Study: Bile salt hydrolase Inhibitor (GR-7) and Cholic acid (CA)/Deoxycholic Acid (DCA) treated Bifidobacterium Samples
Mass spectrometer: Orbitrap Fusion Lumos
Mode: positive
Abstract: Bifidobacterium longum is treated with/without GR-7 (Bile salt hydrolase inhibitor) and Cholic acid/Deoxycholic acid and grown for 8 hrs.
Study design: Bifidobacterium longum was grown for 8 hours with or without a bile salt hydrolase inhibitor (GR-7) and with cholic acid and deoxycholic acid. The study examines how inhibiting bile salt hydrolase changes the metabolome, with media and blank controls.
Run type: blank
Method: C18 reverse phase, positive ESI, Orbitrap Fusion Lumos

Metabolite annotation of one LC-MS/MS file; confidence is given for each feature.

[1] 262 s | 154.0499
53.0386 , 40 [C4H5+ loss of C3H3NO3]; 58.0651 , 36
59.0729 , 30; 80.0494 , 36 [C5H6N+ loss of C2H2O3]
92.0493 , 160 [C6H6N+ loss of CH2O3]; 93.0529 , 17
95.0602 , 24; 108.0443 , 61 [C6H6NO+ loss of CH2O2]
109.0759 , 29; 110.0602 , 18 [C6H8NO+ loss of CO2]
111.0633 , 16; 127.0584 , 19
136.0757 , 29; 154.0498 , 999 [C7H8NO3+ precursor]
ID: Likely formula C7H7NO3 ([M+H]+, ion C7H8NO3+).

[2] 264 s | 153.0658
53.0386 , 70 [C4H5+ loss of C3H4N2O2]; 65.0386 , 15 [C5H5+ loss of C2H4N2O2]
67.0416 , 28; 78.0337 , 21 [C5H4N+ loss of C2H5NO2]
80.0494 , 70 [C5H6N+ loss of C2H3NO2]; 84.0443 , 30 [C4H6NO+ loss of C3H3NO]
92.0494 , 205 [C6H6N+ loss of CH3NO2]; 96.0443 , 50
108.0443 , 64 [C6H6NO+ loss of CH3NO]; 110.0600 , 127 [C6H8NO+ loss of HNCO]
122.0236 , 29 [C6H4NO2+ loss of CH5N]; 126.0550 , 195
136.0396 , 14 [C7H6NO2+ loss of NH3]; 153.0660 , 999 [C7H9N2O2+ precursor]
ID: [M+H]+ of C7H8N2O2. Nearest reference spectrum N1-Methyl-2-pyridone-5-carboxamide, Cn1cc(C(=N)O)ccc1=O; the fit is partial, so an isomer is as likely.

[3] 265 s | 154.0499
53.0385 , 57 [C4H5+ loss of C3H3NO3]; 58.0651 , 80
59.0729 , 48; 80.0494 , 70 [C5H6N+ loss of C2H2O3]
92.0494 , 181 [C6H6N+ loss of CH2O3]; 93.0529 , 25
95.0129 , 26 [C5H3O2+ loss of C2H5NO]; 95.0603 , 20
108.0444 , 62 [C6H6NO+ loss of CH2O2]; 109.0760 , 31
110.0600 , 20 [C6H8NO+ loss of CO2]; 126.1027 , 24
127.0584 , 21; 154.0500 , 999 [C7H8NO3+ precursor]
ID: Likely formula C7H7NO3 ([M+H]+, ion C7H8NO3+).

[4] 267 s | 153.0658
53.0386 , 66 [C4H5+ loss of C3H4N2O2]; 65.0385 , 22 [C5H5+ loss of C2H4N2O2]
67.0416 , 36; 78.0337 , 24 [C5H4N+ loss of C2H5NO2]
80.0494 , 66 [C5H6N+ loss of C2H3NO2]; 84.0443 , 22 [C4H6NO+ loss of C3H3NO]
92.0494 , 198 [C6H6N+ loss of CH3NO2]; 95.0127 , 19 [C5H3O2+ loss of C2H6N2]
96.0443 , 69 [C5H6NO+ loss of C2H3NO]; 108.0444 , 56 [C6H6NO+ loss of CH3NO]
110.0601 , 135 [C6H8NO+ loss of HNCO]; 122.0237 , 23 [C6H4NO2+ loss of CH5N]
126.0550 , 218 [C6H8NO2+ loss of HCN]; 153.0660 , 999 [C7H9N2O2+ precursor]
ID: N1-Methyl-2-pyridone-5-carboxamide, Cn1cc(C(N)=O)ccc1=O or a close isomer (C7H8N2O2, [M+H]+).
Chance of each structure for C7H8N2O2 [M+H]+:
  0.48 N1-Methyl-2-pyridone-5-carboxamide, Cn1cc(C(N)=O)ccc1=O
  0.52 not listed

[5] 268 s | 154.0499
53.0385 , 44 [C4H5+ loss of C3H3NO3]; 58.0651 , 72
59.0729 , 67; 80.0493 , 46 [C5H6N+ loss of C2H2O3]
84.0443 , 20 [C4H6NO+ loss of C3H2O2]; 92.0493 , 163 [C6H6N+ loss of CH2O3]
95.0128 , 17 [C5H3O2+ loss of C2H5NO]; 95.0604 , 18
108.0442 , 47 [C6H6NO+ loss of CH2O2]; 109.0759 , 21
126.0774 , 15; 126.1025 , 19
127.0582 , 23; 154.0498 , 999 [C7H8NO3+ precursor]
ID: Likely formula C7H7NO3 ([M+H]+, ion C7H8NO3+).

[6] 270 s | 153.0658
53.0385 , 77 [C4H5+ loss of C3H4N2O2]; 65.0385 , 20 [C5H5+ loss of C2H4N2O2]
67.0178 , 14; 67.0415 , 37
78.0338 , 28 [C5H4N+ loss of C2H5NO2]; 80.0494 , 84 [C5H6N+ loss of C2H3NO2]
84.0442 , 17 [C4H6NO+ loss of C3H3NO]; 92.0494 , 227 [C6H6N+ loss of CH3NO2]
96.0443 , 61; 108.0443 , 59 [C6H6NO+ loss of CH3NO]
110.0600 , 128 [C6H8NO+ loss of HNCO]; 122.0237 , 27 [C6H4NO2+ loss of CH5N]
126.0550 , 200; 153.0660 , 999 [C7H9N2O2+ precursor]
ID: [M+H]+ of C7H8N2O2. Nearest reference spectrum N1-Methyl-2-pyridone-5-carboxamide, Cn1cc(C(=N)O)ccc1=O; the fit is partial, so an isomer is as likely.

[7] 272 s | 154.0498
53.0386 , 32 [C4H5+ loss of C3H3NO3]; 58.0651 , 50
59.0729 , 50; 80.0493 , 31 [C5H6N+ loss of C2H2O3]
92.0493 , 190 [C6H6N+ loss of CH2O3]; 93.0527 , 17
95.0604 , 17; 108.0443 , 49 [C6H6NO+ loss of CH2O2]
108.0806 , 16; 109.0759 , 23
111.0635 , 15; 126.0552 , 17 [C6H8NO2+ loss of CO]
136.0756 , 17; 154.0498 , 999 [C7H8NO3+ precursor]
ID: Likely formula C7H7NO3 ([M+H]+, ion C7H8NO3+).

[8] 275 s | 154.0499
53.0386 , 40 [C4H5+ loss of C3H3NO3]; 58.0651 , 87
59.0729 , 67; 68.0494 , 16 [C4H6N+ loss of C3H2O3]
80.0495 , 30 [C5H6N+ loss of C2H2O3]; 92.0493 , 162 [C6H6N+ loss of CH2O3]
95.0603 , 19; 108.0443 , 44 [C6H6NO+ loss of CH2O2]
109.0762 , 25; 126.0550 , 21 [C6H8NO2+ loss of CO]
127.0582 , 27; 136.0501 , 16
136.0756 , 16; 154.0498 , 999 [C7H8NO3+ precursor]
ID: Likely formula C7H7NO3 ([M+H]+, ion C7H8NO3+).

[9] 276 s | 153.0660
53.0386 , 75 [C4H5+ loss of C3H4N2O2]; 67.0415 , 30
78.0338 , 28 [C5H4N+ loss of C2H5NO2]; 80.0494 , 96 [C5H6N+ loss of C2H3NO2]
82.0650 , 18 [C5H8N+ loss of C2HNO2]; 84.0444 , 23 [C4H6NO+ loss of C3H3NO]
92.0494 , 219 [C6H6N+ loss of CH3NO2]; 95.0126 , 28
96.0443 , 55; 108.0444 , 77 [C6H6NO+ loss of CH3NO]
110.0600 , 148 [C6H8NO+ loss of HNCO]; 122.0236 , 27 [C6H4NO2+ loss of CH5N]
126.0550 , 209; 153.0660 , 999 [C7H9N2O2+ precursor]
ID: [M+H]+ of C7H8N2O2. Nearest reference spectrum N1-Methyl-2-pyridone-5-carboxamide, Cn1cc(C(=N)O)ccc1=O; the fit is partial, so an isomer is as likely.

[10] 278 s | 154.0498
53.0386 , 35 [C4H5+ loss of C3H3NO3]; 58.0651 , 42
59.0730 , 31; 68.0495 , 18 [C4H6N+ loss of C3H2O3]
80.0494 , 44 [C5H6N+ loss of C2H2O3]; 92.0494 , 173 [C6H6N+ loss of CH2O3]
93.0527 , 25; 95.0127 , 17 [C5H3O2+ loss of C2H5NO]
108.0444 , 62 [C6H6NO+ loss of CH2O2]; 109.0761 , 31
126.1026 , 21; 127.0585 , 19
136.0759 , 18; 154.0500 , 999 [C7H8NO3+ precursor]
ID: Likely formula C7H7NO3 ([M+H]+, ion C7H8NO3+).

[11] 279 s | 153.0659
53.0386 , 92 [C4H5+ loss of C3H4N2O2]; 65.0385 , 22 [C5H5+ loss of C2H4N2O2]
67.0416 , 32; 78.0338 , 31 [C5H4N+ loss of C2H5NO2]
80.0494 , 82 [C5H6N+ loss of C2H3NO2]; 84.0443 , 24 [C4H6NO+ loss of C3H3NO]
92.0494 , 221 [C6H6N+ loss of CH3NO2]; 95.0127 , 20
96.0444 , 61; 108.0444 , 66 [C6H6NO+ loss of CH3NO]
110.0601 , 143 [C6H8NO+ loss of HNCO]; 122.0239 , 23 [C6H4NO2+ loss of CH5N]
126.0550 , 186; 153.0660 , 999 [C7H9N2O2+ precursor]
ID: [M+H]+ of C7H8N2O2. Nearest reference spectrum N1-Methyl-2-pyridone-5-carboxamide, Cn1cc(C(=N)O)ccc1=O; the fit is partial, so an isomer is as likely.

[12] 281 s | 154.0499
53.0386 , 67 [C4H5+ loss of C3H3NO3]; 58.0651 , 55
59.0730 , 45; 80.0495 , 45 [C5H6N+ loss of C2H2O3]
84.0444 , 19 [C4H6NO+ loss of C3H2O2]; 92.0495 , 197 [C6H6N+ loss of CH2O3]
95.0127 , 18 [C5H3O2+ loss of C2H5NO]; 108.0444 , 71 [C6H6NO+ loss of CH2O2]
109.0761 , 29; 110.0602 , 21 [C6H8NO+ loss of CO2]
126.1030 , 19; 127.0586 , 26
136.0759 , 18; 154.0501 , 999 [C7H8NO3+ precursor]
ID: Likely formula C7H7NO3 ([M+H]+, ion C7H8NO3+).

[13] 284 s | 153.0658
53.0386 , 65 [C4H5+ loss of C3H4N2O2]; 65.0385 , 23 [C5H5+ loss of C2H4N2O2]
67.0416 , 34; 78.0338 , 18 [C5H4N+ loss of C2H5NO2]
80.0494 , 87 [C5H6N+ loss of C2H3NO2]; 84.0444 , 24 [C4H6NO+ loss of C3H3NO]
92.0494 , 193 [C6H6N+ loss of CH3NO2]; 95.0127 , 18
96.0443 , 54; 108.0444 , 65 [C6H6NO+ loss of CH3NO]
110.0601 , 143 [C6H8NO+ loss of HNCO]; 122.0237 , 28 [C6H4NO2+ loss of CH5N]
126.0550 , 166; 153.0660 , 999 [C7H9N2O2+ precursor]
ID: [M+H]+ of C7H8N2O2. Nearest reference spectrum N1-Methyl-2-pyridone-5-carboxamide, Cn1cc(C(=N)O)ccc1=O; the fit is partial, so an isomer is as likely.

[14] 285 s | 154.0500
53.0386 , 41 [C4H5+ loss of C3H3NO3]; 58.0651 , 45
59.0729 , 34; 67.0179 , 17 [C4H3O+ loss of C3H5NO2]
70.0651 , 22 [C4H8N+ loss of C3O3]; 80.0494 , 51 [C5H6N+ loss of C2H2O3]
92.0495 , 163 [C6H6N+ loss of CH2O3]; 93.0529 , 17
108.0444 , 55 [C6H6NO+ loss of CH2O2]; 109.0760 , 36
126.1026 , 29; 127.0583 , 27
136.0758 , 17; 154.0501 , 999 [C7H8NO3+ precursor]
ID: Likely formula C7H7NO3 ([M+H]+, ion C7H8NO3+).

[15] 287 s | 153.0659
53.0386 , 66 [C4H5+ loss of C3H4N2O2]; 65.0385 , 20 [C5H5+ loss of C2H4N2O2]
67.0416 , 24; 78.0339 , 16 [C5H4N+ loss of C2H5NO2]
80.0494 , 66 [C5H6N+ loss of C2H3NO2]; 84.0443 , 27 [C4H6NO+ loss of C3H3NO]
92.0495 , 191 [C6H6N+ loss of CH3NO2]; 95.0126 , 17
96.0444 , 50; 108.0444 , 68 [C6H6NO+ loss of CH3NO]
110.0601 , 142 [C6H8NO+ loss of HNCO]; 122.0238 , 22 [C6H4NO2+ loss of CH5N]
126.0550 , 184; 153.0660 , 999 [C7H9N2O2+ precursor]
ID: Tentative: N1-Methyl-2-pyridone-5-carboxamide (C7H8N2O2, [M+H]+), Cn1cc(C(=N)O)ccc1=O, or a close isomer.

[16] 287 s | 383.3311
81.0698 , 111 [C6H9+]; 95.0856 , 84 [C7H11+]
362.2256 , 58; 383.3311 , 999 [C27H43O+ precursor]
ID: The ion is C27H43O+. Class: Steroids and steroid derivatives.
Chance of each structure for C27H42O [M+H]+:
  0.47 3,5-cholestadien-7-one, CC(C)CCCC(C)C1CCC2C3C(=O)C=C4C=CCCC4(C)C3CCC12C
  0.09 CC(C)CCCC(C)C1CCC2C3C(C=O)=C4C=CCCC4(C)C3CCC12C
  0.04 CC(C)CCCC(C)C1CCC2C3CCC4=CC=CC(=O)C4(C)C3CCC12C
  0.40 not listed

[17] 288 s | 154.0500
53.0385 , 29 [C4H5+ loss of C3H3NO3]; 58.0651 , 64
59.0729 , 40; 80.0493 , 46 [C5H6N+ loss of C2H2O3]
84.0444 , 18 [C4H6NO+ loss of C3H2O2]; 92.0493 , 175 [C6H6N+ loss of CH2O3]
93.0527 , 22; 95.0601 , 15
108.0442 , 59 [C6H6NO+ loss of CH2O2]; 109.0761 , 20
110.0600 , 21 [C6H8NO+ loss of CO2]; 127.0583 , 16
136.0757 , 18; 154.0497 , 999 [C7H8NO3+ precursor]
ID: Likely formula C7H7NO3 ([M+H]+, ion C7H8NO3+).

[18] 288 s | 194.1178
53.9191 , 111; 58.0651 , 153 [C3H8N+ loss of C8H8O2]
58.9921 , 97; 76.0392 , 109 [C2H6NO2+ loss of C9H10]
91.0541 , 454 [C7H7+ loss of C4H9NO2]; 107.0489 , 503 [C7H7O+ loss of C4H9NO]
135.0438 , 811 [C8H7O2+ loss of C3H9N]; 166.9164 , 105
194.1174 , 999 [C11H16NO2+ precursor]
ID: The ion is C11H16NO2+.
Chance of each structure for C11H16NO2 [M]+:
  0.06 benzyl-(carboxymethyl)-dimethylazanium, C[N+](C)(CC(=O)O)Cc1ccccc1
  0.04 (4-carboxyphenyl)methyl-trimethylazanium, C[N+](C)(C)Cc1ccc(C(=O)O)cc1
  0.90 not listed

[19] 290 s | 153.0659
53.0386 , 69 [C4H5+ loss of C3H4N2O2]; 65.0385 , 24 [C5H5+ loss of C2H4N2O2]
67.0415 , 27; 78.0338 , 17 [C5H4N+ loss of C2H5NO2]
80.0494 , 67 [C5H6N+ loss of C2H3NO2]; 84.0444 , 20 [C4H6NO+ loss of C3H3NO]
92.0494 , 202 [C6H6N+ loss of CH3NO2]; 95.0127 , 24
96.0444 , 50; 108.0443 , 62 [C6H6NO+ loss of CH3NO]
110.0600 , 121 [C6H8NO+ loss of HNCO]; 122.0237 , 33 [C6H4NO2+ loss of CH5N]
126.0550 , 163; 153.0660 , 999 [C7H9N2O2+ precursor]
ID: Level 3: C7H8N2O2 | [M+H]+ | N1-Methyl-2-pyridone-5-carboxamide or isomer | Cn1cc(C(=N)O)ccc1=O

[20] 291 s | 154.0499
53.0385 , 45 [C4H5+ loss of C3H3NO3]; 58.0650 , 63
59.0729 , 44; 80.0494 , 38 [C5H6N+ loss of C2H2O3]
92.0493 , 145 [C6H6N+ loss of CH2O3]; 93.0528 , 26
95.0126 , 16 [C5H3O2+ loss of C2H5NO]; 95.0603 , 23
108.0442 , 56 [C6H6NO+ loss of CH2O2]; 109.0760 , 17
110.0599 , 19 [C6H8NO+ loss of CO2]; 126.1024 , 22
152.1853 , 14; 154.0498 , 999 [C7H8NO3+ precursor]
ID: Likely formula C7H7NO3 ([M+H]+, ion C7H8NO3+).

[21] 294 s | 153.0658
53.0386 , 63 [C4H5+ loss of C3H4N2O2]; 67.0416 , 25
78.0338 , 19 [C5H4N+ loss of C2H5NO2]; 80.0494 , 60 [C5H6N+ loss of C2H3NO2]
84.0444 , 24 [C4H6NO+ loss of C3H3NO]; 92.0494 , 173 [C6H6N+ loss of CH3NO2]
95.0126 , 12 [C5H3O2+ loss of C2H6N2]; 96.0444 , 42 [C5H6NO+ loss of C2H3NO]
108.0444 , 61 [C6H6NO+ loss of CH3NO]; 110.0601 , 142 [C6H8NO+ loss of HNCO]
122.0237 , 28 [C6H4NO2+ loss of CH5N]; 126.0550 , 173 [C6H8NO2+ loss of HCN]
136.0396 , 14 [C7H6NO2+ loss of NH3]; 153.0660 , 999 [C7H9N2O2+ precursor]
ID: N1-Methyl-2-pyridone-5-carboxamide, Cn1cc(C(N)=O)ccc1=O or a close isomer (C7H8N2O2, [M+H]+). Class: Pyridines and derivatives.
Chance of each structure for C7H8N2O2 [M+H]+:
  0.48 N1-Methyl-2-pyridone-5-carboxamide, Cn1cc(C(N)=O)ccc1=O
  0.52 not listed

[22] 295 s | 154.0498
53.0386 , 48 [C4H5+ loss of C3H3NO3]; 58.0651 , 74
59.0729 , 59; 68.0494 , 21 [C4H6N+ loss of C3H2O3]
80.0493 , 42 [C5H6N+ loss of C2H2O3]; 92.0493 , 191 [C6H6N+ loss of CH2O3]
93.0527 , 26; 108.0442 , 61 [C6H6NO+ loss of CH2O2]
109.0759 , 30; 110.0598 , 17 [C6H8NO+ loss of CO2]
126.1026 , 22; 127.0586 , 19
136.0760 , 21; 154.0498 , 999 [C7H8NO3+ precursor]
ID: Likely formula C7H7NO3 ([M+H]+, ion C7H8NO3+).

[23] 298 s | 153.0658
53.0386 , 67 [C4H5+ loss of C3H4N2O2]; 67.0416 , 31
78.0338 , 23 [C5H4N+ loss of C2H5NO2]; 80.0494 , 82 [C5H6N+ loss of C2H3NO2]
82.0651 , 22 [C5H8N+ loss of C2HNO2]; 84.0443 , 20 [C4H6NO+ loss of C3H3NO]
92.0494 , 198 [C6H6N+ loss of CH3NO2]; 95.0128 , 20
96.0443 , 60; 108.0444 , 62 [C6H6NO+ loss of CH3NO]
110.0601 , 124 [C6H8NO+ loss of HNCO]; 122.0238 , 25 [C6H4NO2+ loss of CH5N]
126.0550 , 191; 153.0660 , 999 [C7H9N2O2+ precursor]
ID: C7H8N2O2, [M+H]+: N1-Methyl-2-pyridone-5-carboxamide or an isomer (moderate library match). Cn1cc(C(=N)O)ccc1=O

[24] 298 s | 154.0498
53.0386 , 46 [C4H5+ loss of C3H3NO3]; 58.0651 , 51
59.0729 , 52; 67.0178 , 20 [C4H3O+ loss of C3H5NO2]
68.0492 , 14 [C4H6N+ loss of C3H2O3]; 80.0493 , 52 [C5H6N+ loss of C2H2O3]
84.0443 , 23 [C4H6NO+ loss of C3H2O2]; 84.0806 , 22
92.0493 , 221 [C6H6N+ loss of CH2O3]; 93.0527 , 22
95.0602 , 17; 108.0442 , 75 [C6H6NO+ loss of CH2O2]
109.0759 , 26; 154.0498 , 999 [C7H8NO3+ precursor]
ID: Likely formula C7H7NO3 ([M+H]+, ion C7H8NO3+).

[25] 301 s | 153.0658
53.0385 , 74 [C4H5+ loss of C3H4N2O2]; 65.0385 , 21 [C5H5+ loss of C2H4N2O2]
67.0415 , 33; 78.0338 , 25 [C5H4N+ loss of C2H5NO2]
80.0494 , 72 [C5H6N+ loss of C2H3NO2]; 84.0443 , 22 [C4H6NO+ loss of C3H3NO]
92.0494 , 200 [C6H6N+ loss of CH3NO2]; 96.0444 , 44
108.0443 , 61 [C6H6NO+ loss of CH3NO]; 110.0600 , 142 [C6H8NO+ loss of HNCO]
122.0236 , 34 [C6H4NO2+ loss of CH5N]; 126.0550 , 169
136.0393 , 18 [C7H6NO2+ loss of NH3]; 153.0660 , 999 [C7H9N2O2+ precursor]
ID: C7H8N2O2, [M+H]+: N1-Methyl-2-pyridone-5-carboxamide or an isomer (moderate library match). C(=N)(O)c1ccc(=O)n(C)c1

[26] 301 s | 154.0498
53.0385 , 44 [C4H5+ loss of C3H3NO3]; 58.0650 , 61
59.0729 , 48; 80.0493 , 43 [C5H6N+ loss of C2H2O3]
81.0527 , 12; 84.0443 , 20 [C4H6NO+ loss of C3H2O2]
84.0806 , 12; 92.0493 , 177 [C6H6N+ loss of CH2O3]
93.0528 , 20; 108.0442 , 51 [C6H6NO+ loss of CH2O2]
109.0758 , 31; 126.0549 , 23 [C6H8NO2+ loss of CO]
136.0755 , 20; 154.0497 , 999 [C7H8NO3+ precursor]
ID: Likely formula C7H7NO3 ([M+H]+, ion C7H8NO3+).

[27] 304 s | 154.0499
53.0385 , 43 [C4H5+ loss of C3H3NO3]; 58.0650 , 62
59.0729 , 52; 68.0493 , 16 [C4H6N+ loss of C3H2O3]
70.0650 , 15 [C4H8N+ loss of C3O3]; 80.0493 , 42 [C5H6N+ loss of C2H2O3]
84.0442 , 14 [C4H6NO+ loss of C3H2O2]; 92.0493 , 221 [C6H6N+ loss of CH2O3]
93.0527 , 26; 108.0442 , 55 [C6H6NO+ loss of CH2O2]
109.0760 , 21; 126.0549 , 19 [C6H8NO2+ loss of CO]
127.0581 , 22; 154.0498 , 999 [C7H8NO3+ precursor]
ID: Likely formula C7H7NO3 ([M+H]+, ion C7H8NO3+).

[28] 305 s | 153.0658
53.0386 , 85 [C4H5+ loss of C3H4N2O2]; 67.0416 , 18
78.0337 , 33 [C5H4N+ loss of C2H5NO2]; 80.0494 , 78 [C5H6N+ loss of C2H3NO2]
82.0651 , 18 [C5H8N+ loss of C2HNO2]; 84.0443 , 27 [C4H6NO+ loss of C3H3NO]
92.0494 , 223 [C6H6N+ loss of CH3NO2]; 95.0127 , 21
96.0443 , 47; 108.0444 , 75 [C6H6NO+ loss of CH3NO]
110.0601 , 135 [C6H8NO+ loss of HNCO]; 122.0238 , 24 [C6H4NO2+ loss of CH5N]
126.0550 , 164; 153.0660 , 999 [C7H9N2O2+ precursor]
ID: [M+H]+ of C7H8N2O2. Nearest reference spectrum N1-Methyl-2-pyridone-5-carboxamide, Cn1cc(C(=N)O)ccc1=O; the fit is partial, so an isomer is as likely.

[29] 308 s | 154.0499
53.0385 , 46 [C4H5+ loss of C3H3NO3]; 58.0650 , 42
59.0729 , 33; 68.0495 , 19 [C4H6N+ loss of C3H2O3]
80.0493 , 40 [C5H6N+ loss of C2H2O3]; 84.0444 , 17 [C4H6NO+ loss of C3H2O2]
92.0493 , 203 [C6H6N+ loss of CH2O3]; 93.0527 , 21
95.0126 , 16 [C5H3O2+ loss of C2H5NO]; 108.0442 , 56 [C6H6NO+ loss of CH2O2]
109.0759 , 27; 110.0597 , 14 [C6H8NO+ loss of CO2]
126.1025 , 17; 154.0497 , 999 [C7H8NO3+ precursor]
ID: Likely formula C7H7NO3 ([M+H]+, ion C7H8NO3+).

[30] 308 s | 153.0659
53.0386 , 64 [C4H5+ loss of C3H4N2O2]; 65.0385 , 16 [C5H5+ loss of C2H4N2O2]
67.0416 , 26; 78.0338 , 23 [C5H4N+ loss of C2H5NO2]
80.0494 , 64 [C5H6N+ loss of C2H3NO2]; 84.0443 , 30 [C4H6NO+ loss of C3H3NO]
92.0494 , 199 [C6H6N+ loss of CH3NO2]; 95.0127 , 19
96.0444 , 52; 108.0444 , 65 [C6H6NO+ loss of CH3NO]
110.0601 , 137 [C6H8NO+ loss of HNCO]; 122.0238 , 28 [C6H4NO2+ loss of CH5N]
126.0550 , 197; 153.0660 , 999 [C7H9N2O2+ precursor]
ID: Tentative: N1-Methyl-2-pyridone-5-carboxamide (C7H8N2O2, [M+H]+), Cn1cc(C(=N)O)ccc1=O, or a close isomer.

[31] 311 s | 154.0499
53.0385 , 37 [C4H5+ loss of C3H3NO3]; 58.0651 , 53
59.0728 , 44; 80.0493 , 38 [C5H6N+ loss of C2H2O3]
92.0493 , 190 [C6H6N+ loss of CH2O3]; 93.0526 , 22
95.0604 , 19; 108.0441 , 61 [C6H6NO+ loss of CH2O2]
108.0806 , 14; 109.0759 , 15
110.0601 , 21 [C6H8NO+ loss of CO2]; 111.0632 , 17
127.0581 , 18; 154.0497 , 999 [C7H8NO3+ precursor]
ID: Likely formula C7H7NO3 ([M+H]+, ion C7H8NO3+).

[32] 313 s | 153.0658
53.0386 , 72 [C4H5+ loss of C3H4N2O2]; 65.0385 , 21 [C5H5+ loss of C2H4N2O2]
67.0416 , 34; 78.0338 , 37 [C5H4N+ loss of C2H5NO2]
80.0494 , 95 [C5H6N+ loss of C2H3NO2]; 84.0443 , 24 [C4H6NO+ loss of C3H3NO]
92.0494 , 214 [C6H6N+ loss of CH3NO2]; 95.0126 , 21 [C5H3O2+ loss of C2H6N2]
96.0443 , 59 [C5H6NO+ loss of C2H3NO]; 108.0444 , 73 [C6H6NO+ loss of CH3NO]
110.0601 , 162 [C6H8NO+ loss of HNCO]; 122.0236 , 34 [C6H4NO2+ loss of CH5N]
126.0550 , 219 [C6H8NO2+ loss of HCN]; 153.0660 , 999 [C7H9N2O2+ precursor]
ID: N1-Methyl-2-pyridone-5-carboxamide, Cn1cc(C(N)=O)ccc1=O or a close isomer (C7H8N2O2, [M+H]+). Class: Pyridines and derivatives.
Chance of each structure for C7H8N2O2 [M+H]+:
  0.48 N1-Methyl-2-pyridone-5-carboxamide, Cn1cc(C(N)=O)ccc1=O
  0.52 not listed

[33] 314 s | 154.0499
53.0386 , 55 [C4H5+ loss of C3H3NO3]; 58.0651 , 62
59.0729 , 55; 68.0449 , 14
80.0494 , 42 [C5H6N+ loss of C2H2O3]; 84.0807 , 14
92.0494 , 180 [C6H6N+ loss of CH2O3]; 93.0530 , 24
108.0444 , 53 [C6H6NO+ loss of CH2O2]; 109.0760 , 21
126.0777 , 17; 126.1025 , 13
127.0583 , 19; 154.0500 , 999 [C7H8NO3+ precursor]
ID: Likely formula C7H7NO3 ([M+H]+, ion C7H8NO3+).
